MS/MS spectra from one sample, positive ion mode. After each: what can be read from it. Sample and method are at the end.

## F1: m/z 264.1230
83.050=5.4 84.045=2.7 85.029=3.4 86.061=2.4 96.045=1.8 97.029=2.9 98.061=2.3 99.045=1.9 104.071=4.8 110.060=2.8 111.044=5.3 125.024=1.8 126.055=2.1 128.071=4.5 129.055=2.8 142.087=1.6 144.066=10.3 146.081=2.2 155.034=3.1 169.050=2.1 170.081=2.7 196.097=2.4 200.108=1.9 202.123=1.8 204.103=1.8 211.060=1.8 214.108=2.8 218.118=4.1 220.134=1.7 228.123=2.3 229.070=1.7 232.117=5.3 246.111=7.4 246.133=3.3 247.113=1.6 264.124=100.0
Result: The ion is C14H18NO4+. Retention 58 s.
Peak formulas, by exact mass: m/z 264.124 C14H18NO4+ (precursor) | m/z 220.134 C13H18NO2+ loss of CO2 | m/z 218.118 C13H16NO2+ loss of CH2O2 | m/z 214.108 C10H16NO4+ loss of C4H2 | m/z 204.103 C12H14NO2+ loss of C2H4O2 | m/z 202.123 C13H16NO+ loss of CH2O3 | m/z 200.108 C13H14NO+ loss of CH2O2 + H2O | m/z 196.097 C10H14NO3+ loss of C4H4O | m/z 170.081 C8H12NO3+ loss of C6H6O | m/z 169.050 C8H9O4+ loss of C6H9N | m/z 155.034 C7H7O4+ | m/z 146.081 C6H12NO3+ | m/z 144.066 C6H10NO3+ | m/z 142.087 C7H12NO2+ | m/z 129.055 C6H9O3+ | m/z 128.071 C6H10NO2+ | m/z 126.055 C6H8NO2+ | m/z 125.024 C6H5O3+ | m/z 111.044 C6H7O2+ | m/z 110.060 C6H8NO+ | m/z 104.071 C4H10NO2+ | m/z 99.045 C5H7O2+ | m/z 98.061 C5H8NO+ | m/z 97.029 C5H5O2+ | m/z 96.045 C5H6NO+ | m/z 86.061 C4H8NO+ | m/z 85.029 C4H5O2+ | m/z 84.045 C4H6NO+ | m/z 83.050 C5H7O+

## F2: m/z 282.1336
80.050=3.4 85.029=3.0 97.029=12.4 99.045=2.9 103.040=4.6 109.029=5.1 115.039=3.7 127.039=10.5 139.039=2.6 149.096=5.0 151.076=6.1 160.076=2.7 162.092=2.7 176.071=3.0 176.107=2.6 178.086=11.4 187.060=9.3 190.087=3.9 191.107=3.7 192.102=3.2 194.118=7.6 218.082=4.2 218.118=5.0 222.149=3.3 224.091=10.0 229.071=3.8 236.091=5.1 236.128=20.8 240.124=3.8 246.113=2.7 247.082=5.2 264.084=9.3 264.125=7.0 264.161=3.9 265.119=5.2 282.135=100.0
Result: Ion C14H20NO5+, likely [M+H]+ of C14H19NO5; structure open. Retention 59 s.
Possible structures for C14H19NO5 [M+H]+ (probability): CC(=O)CC(C)NC(Cc1ccc(O)c(O)c1)C(=O)O: 0.10 | none of these: 0.90
Peak formulas, by exact mass: m/z 282.135 C14H20NO5+ (precursor) | m/z 246.113 C14H16NO3+ loss of 2 H2O | m/z 240.124 C12H18NO4+ loss of C2H2O | m/z 236.128 C13H18NO3+ loss of CH2O2 | m/z 224.091 C11H14NO4+ loss of C3H6O | m/z 218.118 C13H16NO2+ loss of CH2O2 + H2O | m/z 218.082 C12H12NO3+ loss of C2H8O2 | m/z 194.118 C11H16NO2+ loss of C3H4O3 | m/z 192.102 C11H14NO2+ loss of C3H6O3 | m/z 191.107 C12H15O2+ loss of C2H5NO3 | m/z 190.087 C11H12NO2+ loss of C3H8O3 | m/z 187.060 C8H11O5+ loss of C6H9N | m/z 178.086 C10H12NO2+ | m/z 176.107 C11H14NO+ | m/z 176.071 C10H10NO2+ | m/z 162.092 C10H12NO+ | m/z 160.076 C10H10NO+ | m/z 151.076 C9H11O2+ | m/z 149.096 C10H13O+ | m/z 139.039 C7H7O3+ | m/z 127.039 C6H7O3+ | m/z 115.039 C5H7O3+ | m/z 109.029 C6H5O2+ | m/z 103.040 C4H7O3+ | m/z 99.045 C5H7O2+ | m/z 97.029 C5H5O2+ | m/z 85.029 C4H5O2+ | m/z 80.050 C5H6N+

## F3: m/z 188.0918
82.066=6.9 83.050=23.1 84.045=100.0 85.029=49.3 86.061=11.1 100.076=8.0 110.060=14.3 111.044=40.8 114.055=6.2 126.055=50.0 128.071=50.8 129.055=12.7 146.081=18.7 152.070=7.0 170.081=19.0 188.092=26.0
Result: The ion is C8H14NO4+. Possibly formed in the source. Retention 60 s.
Peak formulas, by exact mass: m/z 188.092 C8H14NO4+ (precursor) | m/z 170.081 C8H12NO3+ loss of H2O | m/z 152.070 C8H10NO2+ loss of 2 H2O | m/z 146.081 C6H12NO3+ loss of C2H2O | m/z 129.055 C6H9O3+ loss of C2H5NO | m/z 128.071 C6H10NO2+ loss of C2H4O2 | m/z 126.055 C6H8NO2+ loss of C2H6O2 | m/z 114.055 C5H8NO2+ loss of C3H6O2 | m/z 111.044 C6H7O2+ loss of C2H7NO2 | m/z 110.060 C6H8NO+ loss of C2H6O3 | m/z 100.076 C5H10NO+ loss of C3H4O3 | m/z 86.061 C4H8NO+ | m/z 85.029 C4H5O2+ | m/z 84.045 C4H6NO+ | m/z 83.050 C5H7O+ | m/z 82.066 C5H8N+

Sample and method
Source given for the study: environmental samples
MS platform: Q Exactive
Preparation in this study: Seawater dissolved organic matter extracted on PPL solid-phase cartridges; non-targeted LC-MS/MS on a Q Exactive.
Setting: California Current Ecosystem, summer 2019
Extract: PPL solid-phase extraction
Material: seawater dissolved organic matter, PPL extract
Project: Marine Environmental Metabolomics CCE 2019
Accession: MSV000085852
